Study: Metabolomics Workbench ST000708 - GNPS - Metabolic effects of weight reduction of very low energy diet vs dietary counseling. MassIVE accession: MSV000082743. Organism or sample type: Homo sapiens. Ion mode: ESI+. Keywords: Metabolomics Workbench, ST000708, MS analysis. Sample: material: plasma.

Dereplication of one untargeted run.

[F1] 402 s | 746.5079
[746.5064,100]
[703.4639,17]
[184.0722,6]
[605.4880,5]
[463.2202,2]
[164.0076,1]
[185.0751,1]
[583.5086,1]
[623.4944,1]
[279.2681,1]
Composition C41H74NNaO7P+; not identified further. Another ion of the same compound would help confirm this.
Peak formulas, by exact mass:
- m/z 164.0076 C2H8NNaO4P+
- m/z 463.2202 C23H37NaO6P+
- m/z 605.4880 C39H66NaO3+ (C2H8NO4P lost)
- m/z 703.4639 C39H69NaO7P+ (C2H5N lost)
- m/z 746.5064 precursor

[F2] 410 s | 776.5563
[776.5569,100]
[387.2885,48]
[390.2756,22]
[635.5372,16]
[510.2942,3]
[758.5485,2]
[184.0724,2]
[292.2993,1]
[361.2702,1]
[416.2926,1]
Ion C45H79NO7P+, likely [M+H]+ of C45H78NO7P; structure open. Class: Glycerophospholipids.
Peak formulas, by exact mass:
- m/z 387.2885 C25H39O3+
- m/z 390.2756 C20H41NO4P+
- m/z 510.2942 C27H45NO6P+
- m/z 776.5569 precursor

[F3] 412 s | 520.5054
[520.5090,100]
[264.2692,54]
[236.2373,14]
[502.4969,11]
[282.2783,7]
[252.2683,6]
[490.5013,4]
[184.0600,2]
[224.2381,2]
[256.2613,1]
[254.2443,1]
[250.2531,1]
Cer 18:1;O2/16:0, C34H67NO3, [M+H-H2O]+; ceramide by its class-specific fragments.
Peak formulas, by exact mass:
- m/z 236.2373 C16H30N+
- m/z 252.2683 C17H34N+
- m/z 264.2692 C18H34N+
- m/z 282.2783 C18H36NO+
- m/z 502.4969 C34H64NO+ (H2O lost)
- m/z 520.5090 precursor

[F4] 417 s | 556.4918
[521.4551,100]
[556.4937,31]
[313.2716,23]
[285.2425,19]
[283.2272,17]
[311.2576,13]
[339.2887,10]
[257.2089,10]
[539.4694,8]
Fragments are those of a diacylglycerol. Mass fits DG 30:1, C33H62O5, as [M+NH4]+.
Peak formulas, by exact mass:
- m/z 283.2272 C17H31O3+
- m/z 285.2425 C17H33O3+
- m/z 311.2576 C19H35O3+
- m/z 313.2716 C19H37O3+
- m/z 339.2887 C21H39O3+
- m/z 521.4551 C33H61O4+ (H2O + NH3 lost)
- m/z 539.4694 C33H63O5+ (NH3 lost)
- m/z 556.4937 precursor

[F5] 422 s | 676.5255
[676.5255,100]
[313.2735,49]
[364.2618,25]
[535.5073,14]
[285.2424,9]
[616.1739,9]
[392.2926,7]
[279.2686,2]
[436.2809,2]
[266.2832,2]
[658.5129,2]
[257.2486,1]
Tentative: PE O-32:1 (C37H74NO7P, [M+H]+).
Peak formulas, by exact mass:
- m/z 257.2486 C16H33O2+
- m/z 266.2832 C18H36N+
- m/z 285.2424 C17H33O3+
- m/z 313.2735 C19H37O3+
- m/z 392.2926 C20H43NO4P+
- m/z 676.5255 precursor

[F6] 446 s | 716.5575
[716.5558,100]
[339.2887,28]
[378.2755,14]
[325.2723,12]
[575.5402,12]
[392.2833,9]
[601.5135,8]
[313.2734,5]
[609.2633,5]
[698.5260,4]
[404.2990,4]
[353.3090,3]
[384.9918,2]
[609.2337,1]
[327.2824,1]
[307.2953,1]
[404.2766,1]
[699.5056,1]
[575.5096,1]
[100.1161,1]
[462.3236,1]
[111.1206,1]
Ion C40H79NO7P+, likely [M+H]+ of C40H78NO7P; structure open.
Peak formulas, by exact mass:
- m/z 313.2734 C19H37O3+
- m/z 325.2723 C20H37O3+
- m/z 339.2887 C21H39O3+
- m/z 353.3090 C25H39N+•
- m/z 378.2755 C19H41NO4P+
- m/z 575.5402 C38H71O3+ (C2H8NO4P lost)
- m/z 698.5260 C40H75O7P+•
- m/z 716.5558 precursor

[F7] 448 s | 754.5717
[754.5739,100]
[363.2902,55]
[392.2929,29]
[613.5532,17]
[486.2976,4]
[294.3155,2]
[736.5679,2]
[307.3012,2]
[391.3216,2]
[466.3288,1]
Composition C43H81NO7P+; not identified further. Class: Glycerophospholipids.
Peak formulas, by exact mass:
- m/z 294.3155 C20H40N+
- m/z 363.2902 C23H39O3+
- m/z 486.2976 C25H45NO6P+
- m/z 613.5532 C41H73O3+ (C2H8NO4P lost)
- m/z 754.5739 precursor

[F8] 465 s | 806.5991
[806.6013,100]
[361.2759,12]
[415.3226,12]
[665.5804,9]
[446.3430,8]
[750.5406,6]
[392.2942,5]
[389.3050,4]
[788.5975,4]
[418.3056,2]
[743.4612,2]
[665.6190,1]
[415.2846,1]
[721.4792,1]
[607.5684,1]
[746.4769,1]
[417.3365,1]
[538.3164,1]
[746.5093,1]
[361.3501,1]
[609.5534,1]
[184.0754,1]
Composition C47H85NO7P+; not identified further. Class: Glycerophospholipids.
Peak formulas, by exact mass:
- m/z 184.0754 C12H10NO+
- m/z 389.3050 C25H41O3+
- m/z 415.2846 C26H39O4+
- m/z 417.3365 C27H45O3+
- m/z 418.3056 C22H45NO4P+
- m/z 665.6190 C46H81O2+ (CH4NO5P lost)
- m/z 750.5406 C43H77NO7P+ (C4H8 lost)
- m/z 788.5975 C47H83NO6P+ (H2O lost)
- m/z 806.6013 precursor

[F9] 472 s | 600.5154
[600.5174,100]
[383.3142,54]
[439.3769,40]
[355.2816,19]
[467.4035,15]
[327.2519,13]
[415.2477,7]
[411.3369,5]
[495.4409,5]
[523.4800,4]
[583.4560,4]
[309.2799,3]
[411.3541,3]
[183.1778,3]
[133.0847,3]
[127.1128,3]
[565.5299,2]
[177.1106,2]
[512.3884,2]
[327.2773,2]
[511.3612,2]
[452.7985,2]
Tentative composition C35H70NO6+.
Peak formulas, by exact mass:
- m/z 309.2799 C20H37O2+
- m/z 327.2519 C19H35O4+
- m/z 355.2816 C21H39O4+
- m/z 383.3142 C23H43O4+
- m/z 439.3769 C27H51O4+ (C8H19NO2 lost)
- m/z 495.4409 C31H59O4+ (C4H11NO2 lost)
- m/z 600.5174 precursor

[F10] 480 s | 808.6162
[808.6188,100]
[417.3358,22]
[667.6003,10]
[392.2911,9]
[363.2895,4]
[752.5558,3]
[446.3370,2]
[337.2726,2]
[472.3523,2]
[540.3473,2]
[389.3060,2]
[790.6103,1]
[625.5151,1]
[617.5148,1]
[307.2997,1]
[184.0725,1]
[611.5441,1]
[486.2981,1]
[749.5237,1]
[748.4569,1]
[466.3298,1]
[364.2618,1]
Ion C47H87NO7P+, likely [M+H]+ of C47H86NO7P; structure open. Class: Glycerophospholipids.
Peak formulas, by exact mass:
- m/z 337.2726 C21H37O3+
- m/z 363.2895 C23H39O3+
- m/z 389.3060 C25H41O3+
- m/z 392.2911 C20H43NO4P+
- m/z 417.3358 C27H45O3+
- m/z 446.3370 C24H49NO4P+
- m/z 472.3523 C26H51NO4P+
- m/z 540.3473 C29H51NO6P+
- m/z 667.6003 C45H79O3+ (C2H8NO4P lost)
- m/z 752.5558 C43H79NO7P+ (C4H8 lost)
- m/z 790.6103 C47H85NO6P+ (H2O lost)
- m/z 808.6188 precursor

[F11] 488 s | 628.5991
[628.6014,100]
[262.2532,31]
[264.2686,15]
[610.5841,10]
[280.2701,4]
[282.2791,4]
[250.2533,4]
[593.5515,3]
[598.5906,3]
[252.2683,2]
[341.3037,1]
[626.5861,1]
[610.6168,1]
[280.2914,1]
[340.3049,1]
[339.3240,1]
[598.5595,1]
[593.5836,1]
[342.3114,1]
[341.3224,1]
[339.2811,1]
Composition C42H78NO2+; not identified further.
Peak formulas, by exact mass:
- m/z 250.2533 C17H32N+
- m/z 252.2683 C17H34N+
- m/z 262.2532 C18H32N+
- m/z 264.2686 C18H34N+
- m/z 282.2791 C18H36NO+
- m/z 598.5906 C41H76NO+ (CH2O lost)
- m/z 628.6014 precursor

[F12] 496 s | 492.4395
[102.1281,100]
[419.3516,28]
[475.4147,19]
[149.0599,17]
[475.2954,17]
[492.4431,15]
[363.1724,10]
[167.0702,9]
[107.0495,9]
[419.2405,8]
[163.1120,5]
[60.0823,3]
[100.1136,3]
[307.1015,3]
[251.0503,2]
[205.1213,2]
Tentative composition C31H58NO3+.
Peak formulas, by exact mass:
- m/z 107.0495 C7H7O+
- m/z 149.0599 C9H9O2+
- m/z 163.1120 C11H15O+
- m/z 167.0702 C9H11O3+
- m/z 419.3516 C27H47O3+ (C4H11N lost)
- m/z 475.4147 C31H55O3+ (NH3 lost)
- m/z 492.4431 precursor

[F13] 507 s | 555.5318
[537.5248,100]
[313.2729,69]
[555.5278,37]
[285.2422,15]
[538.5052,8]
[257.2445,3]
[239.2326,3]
Composition C35H71O4+; not identified further. Class: Glycerolipids.
Peak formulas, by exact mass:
- m/z 285.2422 C17H33O3+
- m/z 313.2729 C19H37O3+
- m/z 537.5248 C35H69O3+ (H2O lost)
- m/z 555.5278 precursor

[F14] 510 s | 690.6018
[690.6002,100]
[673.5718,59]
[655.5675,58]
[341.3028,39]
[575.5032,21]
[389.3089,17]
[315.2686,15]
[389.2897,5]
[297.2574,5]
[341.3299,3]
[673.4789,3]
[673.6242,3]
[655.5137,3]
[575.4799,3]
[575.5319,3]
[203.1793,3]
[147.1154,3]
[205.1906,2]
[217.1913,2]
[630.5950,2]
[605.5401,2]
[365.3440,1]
Ion C43H80NO5+, likely [M+NH4]+ of C43H76O5; structure open. Class: Glycerolipids.
Peak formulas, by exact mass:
- m/z 203.1793 C15H23+
- m/z 297.2574 C22H33+
- m/z 315.2686 C22H35O+
- m/z 341.3028 C21H41O3+
- m/z 575.5032 C37H67O4+ (C6H13NO lost)
- m/z 655.5675 C43H75O4+ (H2O + NH3 lost)
- m/z 673.5718 C43H77O5+ (NH3 lost)
- m/z 690.6002 precursor

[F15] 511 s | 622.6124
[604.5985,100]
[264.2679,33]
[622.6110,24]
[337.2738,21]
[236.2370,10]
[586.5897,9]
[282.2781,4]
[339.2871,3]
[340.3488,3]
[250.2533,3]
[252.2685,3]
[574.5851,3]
Fragments are those of a ceramide. Mass fits Cer 40:1;O2, C40H79NO3, as [M+H]+.
Peak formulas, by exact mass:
- m/z 236.2370 C16H30N+
- m/z 264.2679 C18H34N+
- m/z 337.2738 C21H37O3+
- m/z 586.5897 C40H76NO+ (2 H2O lost)
- m/z 604.5985 C40H78NO2+ (H2O lost)
- m/z 622.6110 precursor

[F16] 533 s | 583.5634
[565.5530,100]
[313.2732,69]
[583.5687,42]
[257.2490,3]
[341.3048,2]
Composition C37H75O4+; not identified further. Class: Glycerolipids.
Peak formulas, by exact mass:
- m/z 313.2732 C19H37O3+
- m/z 565.5530 C37H73O3+ (H2O lost)
- m/z 583.5687 precursor

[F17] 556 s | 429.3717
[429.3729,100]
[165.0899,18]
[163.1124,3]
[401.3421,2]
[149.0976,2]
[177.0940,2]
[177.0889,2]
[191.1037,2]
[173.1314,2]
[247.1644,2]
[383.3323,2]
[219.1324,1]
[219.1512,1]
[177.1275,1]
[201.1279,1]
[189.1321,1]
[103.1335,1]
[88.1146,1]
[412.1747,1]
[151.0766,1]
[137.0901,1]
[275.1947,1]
Composition C29H49O2+; not identified further.
Peak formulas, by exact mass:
- m/z 163.1124 C11H15O+
- m/z 165.0899 C10H13O2+
- m/z 173.1314 C13H17+
- m/z 177.1275 C12H17O+
- m/z 201.1279 C14H17O+
- m/z 383.3323 C27H43O+ (C2H6O lost)
- m/z 401.3421 C27H45O2+ (C2H4 lost)
- m/z 429.3729 precursor

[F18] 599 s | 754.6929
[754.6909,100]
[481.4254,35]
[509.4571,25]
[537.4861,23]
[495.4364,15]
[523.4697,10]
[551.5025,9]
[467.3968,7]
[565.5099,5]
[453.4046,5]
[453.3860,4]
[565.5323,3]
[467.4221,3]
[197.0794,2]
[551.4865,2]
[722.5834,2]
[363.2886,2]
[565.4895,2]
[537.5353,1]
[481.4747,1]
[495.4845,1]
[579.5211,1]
Composition C46H92NO6+; not identified further. Class: Glycerolipids.
Peak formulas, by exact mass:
- m/z 197.0794 C10H13O4+
- m/z 363.2886 C23H39O3+
- m/z 481.4254 C30H57O4+
- m/z 509.4571 C32H61O4+
- m/z 523.4697 C33H63O4+
- m/z 537.4861 C34H65O4+
- m/z 551.5025 C35H67O4+
- m/z 754.6909 precursor

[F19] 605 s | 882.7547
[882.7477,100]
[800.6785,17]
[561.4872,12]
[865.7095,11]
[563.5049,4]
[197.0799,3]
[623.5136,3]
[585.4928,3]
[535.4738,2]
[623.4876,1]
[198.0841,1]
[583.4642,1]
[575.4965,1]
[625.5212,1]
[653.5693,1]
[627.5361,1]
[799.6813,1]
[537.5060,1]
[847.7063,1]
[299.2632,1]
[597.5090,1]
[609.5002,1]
Composition C56H100NO6+; not identified further. Class: Glycerolipids.
Peak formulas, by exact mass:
- m/z 197.0799 C10H13O4+
- m/z 537.5060 C38H65O+
- m/z 561.4872 C36H65O4+
- m/z 563.5049 C36H67O4+
- m/z 597.5090 C36H69O6+
- m/z 623.5136 C37H69NO6+•
- m/z 625.5212 C41H69O4+
- m/z 627.5361 C41H71O4+
- m/z 653.5693 C40H77O6+
- m/z 799.6813 C51H91O6+ (C5H9N lost)
- m/z 800.6785 C50H90NO6+ (C6H10 lost)
- m/z 882.7477 precursor

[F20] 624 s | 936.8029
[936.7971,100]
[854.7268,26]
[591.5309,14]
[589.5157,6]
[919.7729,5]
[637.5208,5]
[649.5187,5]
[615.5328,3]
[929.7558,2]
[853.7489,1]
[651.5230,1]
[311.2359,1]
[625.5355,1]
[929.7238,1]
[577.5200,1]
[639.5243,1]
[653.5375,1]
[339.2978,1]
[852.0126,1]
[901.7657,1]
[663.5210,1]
Composition C60H106NO6+; not identified further. Class: Glycerolipids.
Peak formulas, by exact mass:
- m/z 589.5157 C38H69O4+
- m/z 591.5309 C38H71O4+
- m/z 615.5328 C40H71O4+
- m/z 637.5208 C42H69O4+
- m/z 649.5187 C43H69O4+
- m/z 854.7268 C54H96NO6+ (C6H10 lost)
- m/z 919.7729 C60H103O6+ (NH3 lost)
- m/z 936.7971 precursor
